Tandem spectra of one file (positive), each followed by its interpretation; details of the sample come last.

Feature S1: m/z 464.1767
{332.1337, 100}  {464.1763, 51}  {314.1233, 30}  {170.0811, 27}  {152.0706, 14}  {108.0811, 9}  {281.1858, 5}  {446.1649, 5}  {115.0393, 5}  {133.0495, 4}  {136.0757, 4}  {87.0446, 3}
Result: Best ion formula, uncertain: C19H30NO12+. Estimated probability 0.51. Eluted at 113 s.

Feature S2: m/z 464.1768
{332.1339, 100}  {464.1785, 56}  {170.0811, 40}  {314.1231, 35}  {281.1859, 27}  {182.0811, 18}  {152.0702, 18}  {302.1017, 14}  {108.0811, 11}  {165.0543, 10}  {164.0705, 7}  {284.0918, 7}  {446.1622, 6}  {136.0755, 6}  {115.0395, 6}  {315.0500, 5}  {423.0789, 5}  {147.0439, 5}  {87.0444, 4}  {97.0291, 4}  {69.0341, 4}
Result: Best ion formula, uncertain: C19H30NO12+. Estimated probability 0.51. Eluted at 115 s.

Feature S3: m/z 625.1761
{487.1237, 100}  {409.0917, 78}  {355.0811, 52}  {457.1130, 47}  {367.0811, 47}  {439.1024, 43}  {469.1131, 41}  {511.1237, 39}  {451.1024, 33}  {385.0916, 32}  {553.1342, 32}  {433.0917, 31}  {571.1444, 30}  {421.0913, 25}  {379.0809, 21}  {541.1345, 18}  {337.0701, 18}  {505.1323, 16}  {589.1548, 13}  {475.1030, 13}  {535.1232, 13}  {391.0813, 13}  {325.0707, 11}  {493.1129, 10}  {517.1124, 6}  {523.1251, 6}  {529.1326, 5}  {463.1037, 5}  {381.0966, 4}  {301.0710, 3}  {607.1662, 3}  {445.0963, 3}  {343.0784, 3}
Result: Assigned ions: 487.1237 C24H23O11+, 355.0811 C19H15O7+. The ion is C28H33O16+. Estimated probability 1.00. Eluted at 117 s.

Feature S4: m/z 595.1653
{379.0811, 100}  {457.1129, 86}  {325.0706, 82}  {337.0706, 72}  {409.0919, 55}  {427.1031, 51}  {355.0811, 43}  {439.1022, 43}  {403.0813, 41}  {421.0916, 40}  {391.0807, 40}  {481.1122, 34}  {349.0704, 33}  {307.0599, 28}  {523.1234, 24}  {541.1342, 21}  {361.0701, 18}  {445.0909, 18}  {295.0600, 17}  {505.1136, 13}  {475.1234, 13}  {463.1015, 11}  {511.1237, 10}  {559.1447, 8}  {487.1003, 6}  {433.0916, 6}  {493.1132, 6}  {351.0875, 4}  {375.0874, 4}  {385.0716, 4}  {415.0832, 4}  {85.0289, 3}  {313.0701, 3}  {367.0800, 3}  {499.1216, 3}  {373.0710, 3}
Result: [M+H]+, C27H30O15, O=c1cc(-c2ccc(O)cc2)oc2c(C3OC(CO)C(O)C(O)C3O)c(O)c(C3OC(CO)C(O)C(O)C3O)c(O)c12, Vicenin 2 [level 2]. Eluted at 117 s.

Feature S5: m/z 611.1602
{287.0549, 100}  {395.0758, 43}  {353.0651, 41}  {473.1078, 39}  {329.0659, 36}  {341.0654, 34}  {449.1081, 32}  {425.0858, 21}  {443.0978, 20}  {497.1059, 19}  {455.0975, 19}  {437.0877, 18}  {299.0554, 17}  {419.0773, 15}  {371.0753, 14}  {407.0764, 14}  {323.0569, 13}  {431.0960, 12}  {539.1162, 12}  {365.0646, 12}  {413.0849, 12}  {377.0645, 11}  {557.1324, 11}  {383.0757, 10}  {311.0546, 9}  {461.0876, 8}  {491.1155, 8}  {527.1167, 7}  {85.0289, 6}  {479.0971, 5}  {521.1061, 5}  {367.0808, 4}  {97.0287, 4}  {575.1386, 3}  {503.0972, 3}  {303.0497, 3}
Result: The ion is C27H31O16+. Estimated probability 1.00. Eluted at 118 s.

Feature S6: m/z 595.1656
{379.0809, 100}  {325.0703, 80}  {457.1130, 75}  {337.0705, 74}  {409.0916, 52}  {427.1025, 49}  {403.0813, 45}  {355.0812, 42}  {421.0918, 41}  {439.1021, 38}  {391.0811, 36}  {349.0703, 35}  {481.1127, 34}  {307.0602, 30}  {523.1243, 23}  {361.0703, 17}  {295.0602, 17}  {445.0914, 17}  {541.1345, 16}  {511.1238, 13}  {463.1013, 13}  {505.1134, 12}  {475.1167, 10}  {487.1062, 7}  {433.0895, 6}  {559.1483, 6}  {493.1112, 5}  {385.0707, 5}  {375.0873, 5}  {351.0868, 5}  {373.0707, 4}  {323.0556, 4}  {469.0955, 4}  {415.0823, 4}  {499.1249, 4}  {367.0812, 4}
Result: [M+H]+, C27H30O15, O=c1cc(-c2ccc(O)cc2)oc2c(C3OC(CO)C(O)C(O)C3O)c(O)c(C3OC(CO)C(O)C(O)C3O)c(O)c12, Vicenin 2 [level 2]. Eluted at 118 s.

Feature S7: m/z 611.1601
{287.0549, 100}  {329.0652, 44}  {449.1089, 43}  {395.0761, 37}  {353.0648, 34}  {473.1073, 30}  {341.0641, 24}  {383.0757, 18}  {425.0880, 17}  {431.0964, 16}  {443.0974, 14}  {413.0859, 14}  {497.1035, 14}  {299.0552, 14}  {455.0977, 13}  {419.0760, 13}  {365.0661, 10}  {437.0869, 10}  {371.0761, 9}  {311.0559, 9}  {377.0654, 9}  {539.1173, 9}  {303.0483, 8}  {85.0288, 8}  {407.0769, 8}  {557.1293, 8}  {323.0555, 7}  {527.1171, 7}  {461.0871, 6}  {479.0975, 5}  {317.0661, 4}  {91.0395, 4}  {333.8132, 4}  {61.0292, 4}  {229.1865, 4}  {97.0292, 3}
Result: Assigned ions: 329.0652 C17H13O7+, 287.0549 C15H11O6+. The ion is C27H31O16+. Estimated probability 1.00. Eluted at 119 s.

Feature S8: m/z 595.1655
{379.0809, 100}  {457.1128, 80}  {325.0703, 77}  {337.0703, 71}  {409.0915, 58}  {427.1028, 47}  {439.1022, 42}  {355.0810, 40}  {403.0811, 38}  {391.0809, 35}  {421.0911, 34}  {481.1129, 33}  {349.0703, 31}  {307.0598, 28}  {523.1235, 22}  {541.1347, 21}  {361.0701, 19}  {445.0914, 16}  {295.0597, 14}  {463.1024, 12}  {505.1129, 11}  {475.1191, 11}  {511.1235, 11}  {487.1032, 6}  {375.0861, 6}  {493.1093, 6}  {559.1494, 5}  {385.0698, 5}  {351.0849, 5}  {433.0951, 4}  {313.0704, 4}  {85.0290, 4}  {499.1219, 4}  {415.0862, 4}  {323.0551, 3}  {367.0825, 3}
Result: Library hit: Vicenin 2; C27H30O15; [M+H]+; c1(O)c(C2OC(CO)C(O)C(O)C2O)c(O)c(C2OC(CO)C(O)C(O)C2O)c2oc(-c3ccc(O)cc3)cc(=O)c12. Eluted at 120 s.

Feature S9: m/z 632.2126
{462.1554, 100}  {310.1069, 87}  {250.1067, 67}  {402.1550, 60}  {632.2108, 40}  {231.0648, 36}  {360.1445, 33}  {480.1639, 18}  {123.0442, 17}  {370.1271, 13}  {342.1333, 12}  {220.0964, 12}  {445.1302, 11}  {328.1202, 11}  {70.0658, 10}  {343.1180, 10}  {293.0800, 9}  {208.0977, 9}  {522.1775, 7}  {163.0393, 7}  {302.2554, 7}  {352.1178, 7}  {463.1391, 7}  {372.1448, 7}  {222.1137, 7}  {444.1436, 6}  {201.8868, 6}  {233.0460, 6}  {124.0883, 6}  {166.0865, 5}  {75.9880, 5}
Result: C34H34NO11+; most likely C34H33NO11 as [M+H]+. No structure assigned. Estimated probability 0.93. Eluted at 120 s.

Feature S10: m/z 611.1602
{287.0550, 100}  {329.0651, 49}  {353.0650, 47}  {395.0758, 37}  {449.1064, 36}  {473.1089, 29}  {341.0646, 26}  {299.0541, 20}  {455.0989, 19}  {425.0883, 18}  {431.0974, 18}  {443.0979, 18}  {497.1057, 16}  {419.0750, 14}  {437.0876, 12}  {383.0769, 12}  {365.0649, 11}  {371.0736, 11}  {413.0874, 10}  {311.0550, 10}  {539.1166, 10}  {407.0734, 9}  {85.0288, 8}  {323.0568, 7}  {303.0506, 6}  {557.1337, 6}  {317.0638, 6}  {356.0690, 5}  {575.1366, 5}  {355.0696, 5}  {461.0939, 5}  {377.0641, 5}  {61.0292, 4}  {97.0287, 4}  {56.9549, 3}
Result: Main product ions: 473.1089 C23H21O11+, 443.0979 C22H19O10+, 431.0974 C21H19O10+, 353.0650 C19H13O7+, 329.0651 C17H13O7+, 287.0550 C15H11O6+. The ion is C27H31O16+. Estimated probability 1.00. Eluted at 121 s.

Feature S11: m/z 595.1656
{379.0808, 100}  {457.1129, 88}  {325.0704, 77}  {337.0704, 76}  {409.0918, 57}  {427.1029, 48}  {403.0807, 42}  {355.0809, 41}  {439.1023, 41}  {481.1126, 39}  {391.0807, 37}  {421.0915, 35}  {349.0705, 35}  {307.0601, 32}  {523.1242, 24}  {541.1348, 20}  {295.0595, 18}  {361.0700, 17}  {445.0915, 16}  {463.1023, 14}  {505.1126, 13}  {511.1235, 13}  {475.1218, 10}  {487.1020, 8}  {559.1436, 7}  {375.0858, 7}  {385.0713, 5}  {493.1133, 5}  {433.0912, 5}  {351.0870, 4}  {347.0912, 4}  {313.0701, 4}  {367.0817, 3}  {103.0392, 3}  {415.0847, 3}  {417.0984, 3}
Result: Fragment formulas: 457.1129 C23H21O10+, 325.0704 C18H13O6+. Level 2: Vicenin 2 | C27H30O15 | [M+H]+ | Oc1c(C2OC(CO)C(O)C(O)C2O)c(O)c(C2OC(CO)C(O)C(O)C2O)c2oc(-c3ccc(O)cc3)cc(=O)c12 No standard was run, so an isomer is possible. Belongs to Flavonoids. Eluted at 121 s.

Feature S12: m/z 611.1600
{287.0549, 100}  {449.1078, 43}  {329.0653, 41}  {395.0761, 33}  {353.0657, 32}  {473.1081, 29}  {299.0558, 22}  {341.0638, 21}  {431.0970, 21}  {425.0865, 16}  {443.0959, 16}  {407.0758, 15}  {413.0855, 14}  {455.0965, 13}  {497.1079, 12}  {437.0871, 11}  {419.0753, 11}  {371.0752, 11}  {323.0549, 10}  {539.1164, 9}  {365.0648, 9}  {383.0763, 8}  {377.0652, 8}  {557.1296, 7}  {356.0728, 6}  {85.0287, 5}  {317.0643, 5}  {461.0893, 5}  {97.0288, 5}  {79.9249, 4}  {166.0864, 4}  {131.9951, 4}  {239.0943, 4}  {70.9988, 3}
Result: The ion is C27H31O16+. Estimated probability 1.00. Eluted at 122 s.

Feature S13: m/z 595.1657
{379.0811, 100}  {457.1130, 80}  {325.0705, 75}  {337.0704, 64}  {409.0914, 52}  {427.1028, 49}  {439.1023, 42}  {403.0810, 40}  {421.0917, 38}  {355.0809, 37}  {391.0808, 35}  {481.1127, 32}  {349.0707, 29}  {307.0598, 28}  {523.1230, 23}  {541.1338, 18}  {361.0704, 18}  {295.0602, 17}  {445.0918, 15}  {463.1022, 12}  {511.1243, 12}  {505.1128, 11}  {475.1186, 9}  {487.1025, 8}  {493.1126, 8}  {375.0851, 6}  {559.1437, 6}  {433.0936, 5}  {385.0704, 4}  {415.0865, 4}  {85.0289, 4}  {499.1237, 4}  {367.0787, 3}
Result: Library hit: Vicenin 2; C27H30O15; [M+H]+; O=c1cc(-c2ccc(O)cc2)oc2c(C3OC(CO)C(O)C(O)C3O)c(O)c(C3OC(CO)C(O)C(O)C3O)c(O)c12. Compound class: Flavonoids. Eluted at 122 s.

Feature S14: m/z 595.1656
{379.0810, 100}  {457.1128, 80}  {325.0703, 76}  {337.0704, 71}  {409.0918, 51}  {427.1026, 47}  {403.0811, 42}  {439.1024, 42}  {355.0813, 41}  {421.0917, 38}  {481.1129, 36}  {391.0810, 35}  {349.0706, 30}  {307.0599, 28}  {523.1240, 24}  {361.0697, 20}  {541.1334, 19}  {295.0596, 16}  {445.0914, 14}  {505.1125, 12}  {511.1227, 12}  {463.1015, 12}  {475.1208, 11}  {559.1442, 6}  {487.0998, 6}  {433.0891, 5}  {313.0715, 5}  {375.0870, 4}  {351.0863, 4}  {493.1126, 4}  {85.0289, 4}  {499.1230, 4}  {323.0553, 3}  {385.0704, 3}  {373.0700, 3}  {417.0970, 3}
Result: Main product ions: 481.1129 C25H21O10+, 457.1128 C23H21O10+, 427.1026 C22H19O9+, 355.0813 C19H15O7+, 337.0704 C19H13O6+, 325.0703 C18H13O6+. Neutral formula C27H30O15 ([M+H]+); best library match Vicenin 2, SMILES O=c1cc(-c2ccc(O)cc2)oc2c(C3OC(CO)C(O)C(O)C3O)c(O)c(C3OC(CO)C(O)C(O)C3O)c(O)c12. Regioisomers cannot be ruled out by MS2. (Phenylpropanoids and polyketides > Flavonoids). Eluted at 123 s.

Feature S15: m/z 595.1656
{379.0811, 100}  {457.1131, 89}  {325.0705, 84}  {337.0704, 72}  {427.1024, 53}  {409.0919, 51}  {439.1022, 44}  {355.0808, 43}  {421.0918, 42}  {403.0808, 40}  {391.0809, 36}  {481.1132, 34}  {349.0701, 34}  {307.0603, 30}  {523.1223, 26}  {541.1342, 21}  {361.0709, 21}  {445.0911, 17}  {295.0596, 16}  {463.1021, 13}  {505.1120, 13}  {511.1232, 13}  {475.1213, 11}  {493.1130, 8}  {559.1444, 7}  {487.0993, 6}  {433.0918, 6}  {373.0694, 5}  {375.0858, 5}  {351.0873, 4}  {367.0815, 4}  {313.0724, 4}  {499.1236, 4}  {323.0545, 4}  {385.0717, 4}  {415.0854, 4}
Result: Fragments: 457.1131 C23H21O10+, 427.1024 C22H19O9+, 337.0704 C19H13O6+, 325.0705 C18H13O6+. Level 2: Vicenin 2 | C27H30O15 | [M+H]+ | O=c1cc(-c2ccc(O)cc2)oc2c(C3OC(CO)C(O)C(O)C3O)c(O)c(C3OC(CO)C(O)C(O)C3O)c(O)c12. Class: Phenylpropanoids and polyketides > Flavonoids. Eluted at 125 s.

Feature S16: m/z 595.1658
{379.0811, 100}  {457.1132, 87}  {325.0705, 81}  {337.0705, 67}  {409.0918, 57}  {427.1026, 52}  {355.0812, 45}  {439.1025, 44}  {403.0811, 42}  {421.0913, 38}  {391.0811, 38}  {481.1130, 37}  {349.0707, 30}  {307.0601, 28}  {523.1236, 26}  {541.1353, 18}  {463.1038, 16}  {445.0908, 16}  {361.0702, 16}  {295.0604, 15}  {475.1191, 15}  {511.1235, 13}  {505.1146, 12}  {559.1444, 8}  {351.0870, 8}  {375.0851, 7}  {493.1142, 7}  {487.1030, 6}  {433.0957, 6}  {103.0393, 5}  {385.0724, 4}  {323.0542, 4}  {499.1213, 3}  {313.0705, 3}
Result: Level 2: Vicenin 2 | C27H30O15 | [M+H]+ | O=c1cc(-c2ccc(O)cc2)oc2c(C3OC(CO)C(O)C(O)C3O)c(O)c(C3OC(CO)C(O)C(O)C3O)c(O)c12. Eluted at 126 s.

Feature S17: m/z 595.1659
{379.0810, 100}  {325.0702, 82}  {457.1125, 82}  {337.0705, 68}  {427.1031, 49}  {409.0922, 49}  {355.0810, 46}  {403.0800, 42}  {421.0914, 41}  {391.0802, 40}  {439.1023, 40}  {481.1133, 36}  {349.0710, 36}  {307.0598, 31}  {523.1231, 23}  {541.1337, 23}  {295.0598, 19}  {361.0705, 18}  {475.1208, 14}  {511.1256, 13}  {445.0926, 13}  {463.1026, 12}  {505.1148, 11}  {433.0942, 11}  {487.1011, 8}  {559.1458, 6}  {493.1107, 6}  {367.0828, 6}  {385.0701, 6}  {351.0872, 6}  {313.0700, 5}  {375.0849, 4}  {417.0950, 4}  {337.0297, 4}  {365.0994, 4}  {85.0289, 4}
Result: Fragment formulas: 457.1125 C23H21O10+, 427.1031 C22H19O9+, 337.0705 C19H13O6+, 325.0702 C18H13O6+. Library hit: Vicenin 2; C27H30O15; [M+H]+; O=c1cc(-c2ccc(O)cc2)oc2c(C3OC(CO)C(O)C(O)C3O)c(O)c(C3OC(CO)C(O)C(O)C3O)c(O)c12. Eluted at 127 s.

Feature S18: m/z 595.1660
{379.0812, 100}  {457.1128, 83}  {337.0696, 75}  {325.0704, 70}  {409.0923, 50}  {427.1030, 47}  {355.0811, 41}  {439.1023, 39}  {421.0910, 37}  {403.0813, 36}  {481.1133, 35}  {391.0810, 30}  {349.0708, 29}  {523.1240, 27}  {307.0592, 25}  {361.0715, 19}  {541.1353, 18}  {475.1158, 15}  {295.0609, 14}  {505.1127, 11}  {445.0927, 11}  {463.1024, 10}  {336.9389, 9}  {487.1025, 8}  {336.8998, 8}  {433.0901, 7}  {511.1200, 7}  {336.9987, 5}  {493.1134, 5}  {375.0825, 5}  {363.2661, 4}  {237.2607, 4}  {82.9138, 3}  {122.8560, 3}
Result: C27H30O15, seen as [M+H]+. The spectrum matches Vicenin 2, O=c1cc(-c2ccc(O)cc2)oc2c(C3OC(CO)C(O)C(O)C3O)c(O)c(C3OC(CO)C(O)C(O)C3O)c(O)c12 (MSI level 2). Eluted at 127 s.

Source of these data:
Source: Dalbergia ecastaphyllum
Mass spectrometer: Orbitrap Fusion
Sample: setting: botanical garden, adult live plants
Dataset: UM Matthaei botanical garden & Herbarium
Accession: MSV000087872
